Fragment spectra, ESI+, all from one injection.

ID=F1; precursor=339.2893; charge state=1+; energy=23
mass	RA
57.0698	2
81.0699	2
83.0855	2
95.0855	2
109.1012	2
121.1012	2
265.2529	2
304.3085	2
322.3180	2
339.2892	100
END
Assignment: Ion formula C21H39O3+; adduct and structure open. Retention 6.5 min.
Annotated peaks: 57.0698 C4H9+; 81.0699 C6H9+; 83.0855 C6H11+; 95.0855 C7H11+; 109.1012 C8H13+; 121.1012 C9H13+; 265.2529 C18H33O+ loss of C3H6O2; 339.2892 precursor

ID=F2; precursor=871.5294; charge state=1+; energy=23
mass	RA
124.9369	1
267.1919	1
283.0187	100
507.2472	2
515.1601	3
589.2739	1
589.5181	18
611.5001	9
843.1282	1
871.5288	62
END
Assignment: Likely formula C44H81O13P ([M+Na]+, ion C44H81NaO13P+). Class: Glycerophospholipids. Retention 6.5 min.
Annotated peaks: 283.0187 C6H13NaO9P+; 871.5288 precursor

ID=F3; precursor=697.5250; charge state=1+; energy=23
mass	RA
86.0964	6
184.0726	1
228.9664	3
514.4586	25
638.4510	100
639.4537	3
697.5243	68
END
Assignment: [M+Na]+ of SM 32:1;O2, C37H75N2O6P. Retention 6.4 min.
Annotated peaks: 86.0964 C5H12N+; 514.4586 C32H61NNaO2+; 638.4510 C34H66NNaO6P+ loss of C3H9N; 697.5243 precursor

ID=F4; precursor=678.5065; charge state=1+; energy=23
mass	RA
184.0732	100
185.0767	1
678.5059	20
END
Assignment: [M+H]+ of PC 28:0, C36H72NO8P. Retention 6.5 min.
Annotated peaks: 184.0732 C5H15NO4P+; 678.5059 precursor

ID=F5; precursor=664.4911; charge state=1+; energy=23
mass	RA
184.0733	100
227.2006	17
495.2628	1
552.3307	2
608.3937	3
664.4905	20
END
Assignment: Lipid: PC 27:0 (C35H70NO8P, [M+H]+). Retention 6.3 min.
Annotated peaks: 184.0733 C5H15NO4P+; 227.2006 C14H27O2+; 664.4905 precursor

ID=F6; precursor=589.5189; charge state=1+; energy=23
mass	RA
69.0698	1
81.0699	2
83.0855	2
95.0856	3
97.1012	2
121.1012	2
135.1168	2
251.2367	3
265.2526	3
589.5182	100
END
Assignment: Ion formula C38H69O4+; adduct and structure open. Class: Glycerolipids. Retention 6.5 min.
Annotated peaks: 69.0698 C5H9+; 81.0699 C6H9+; 83.0855 C6H11+; 95.0856 C7H11+; 97.1012 C7H13+; 121.1012 C9H13+; 135.1168 C10H15+; 251.2367 C17H31O+; 265.2526 C18H33O+; 589.5182 precursor

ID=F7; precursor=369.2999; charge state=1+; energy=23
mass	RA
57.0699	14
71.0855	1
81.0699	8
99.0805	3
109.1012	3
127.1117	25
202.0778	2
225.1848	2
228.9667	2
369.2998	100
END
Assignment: Ion formula C22H41O4+; adduct and structure open. Class: Fatty Acyls. Possibly formed in the source. Retention 6.3 min.
Annotated peaks: 57.0699 C4H9+; 71.0855 C5H11+; 81.0699 C6H9+; 99.0805 C6H11O+; 109.1012 C8H13+; 127.1117 C8H15O+; 225.1848 C14H25O2+; 369.2998 precursor

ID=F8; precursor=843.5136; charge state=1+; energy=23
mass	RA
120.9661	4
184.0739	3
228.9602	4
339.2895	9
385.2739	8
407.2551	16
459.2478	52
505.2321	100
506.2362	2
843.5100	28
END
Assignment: Likely formula C46H77O10P ([M+Na]+, ion C46H77NaO10P+). Class: Glycerophospholipids. Retention 6.2 min.
Annotated peaks: 339.2895 C21H39O3+; 385.2739 C25H37O3+; 459.2478 C21H41NaO7P+; 505.2321 C25H39NaO7P+; 843.5100 precursor

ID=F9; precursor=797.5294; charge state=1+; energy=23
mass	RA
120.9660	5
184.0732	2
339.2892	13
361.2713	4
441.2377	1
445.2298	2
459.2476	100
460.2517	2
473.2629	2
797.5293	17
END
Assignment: Ion formula probably C42H79NaO10P+. Retention 6.4 min.
Annotated peaks: 339.2892 C21H39O3+; 459.2476 C21H41NaO7P+; 797.5293 precursor

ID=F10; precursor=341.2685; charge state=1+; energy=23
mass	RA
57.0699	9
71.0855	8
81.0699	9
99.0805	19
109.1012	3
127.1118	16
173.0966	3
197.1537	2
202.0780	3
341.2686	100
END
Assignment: Ion formula C20H37O4+; adduct and structure open. Retention 6.2 min.
Annotated peaks: 57.0699 C4H9+; 71.0855 C5H11+; 81.0699 C6H9+; 99.0805 C6H11O+; 109.1012 C8H13+; 127.1118 C8H15O+; 173.0966 C12H13O+; 197.1537 C12H21O2+; 341.2686 precursor

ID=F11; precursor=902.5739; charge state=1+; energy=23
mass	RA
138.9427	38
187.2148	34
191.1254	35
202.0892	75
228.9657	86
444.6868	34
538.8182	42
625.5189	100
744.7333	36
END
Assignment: [M+NH4]+ of PI 38:5, C47H81O13P (rule-based lipid annotation). Retention 6.4 min.
Annotated peaks: 138.9427 CO6P+; 625.5189 C41H69O4+

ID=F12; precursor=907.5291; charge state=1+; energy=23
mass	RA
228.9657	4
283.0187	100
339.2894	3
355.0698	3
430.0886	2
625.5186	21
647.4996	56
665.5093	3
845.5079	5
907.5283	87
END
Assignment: Likely formula C47H81O13P ([M+Na]+, ion C47H81NaO13P+). Class: Glycerophospholipids. Retention 6.4 min.
Annotated peaks: 283.0187 C6H13NaO9P+; 907.5283 precursor

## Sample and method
Organism or sample type: Homo sapiens
Instrument: Thermo Orbitrap Exploris 240
Material: cultured fibroblast cells
Treatment: mock infection
Strain: HFF-hTERT fibroblasts
Time: 48 hours post infection
Run details: infection status: Uninfected
Dataset: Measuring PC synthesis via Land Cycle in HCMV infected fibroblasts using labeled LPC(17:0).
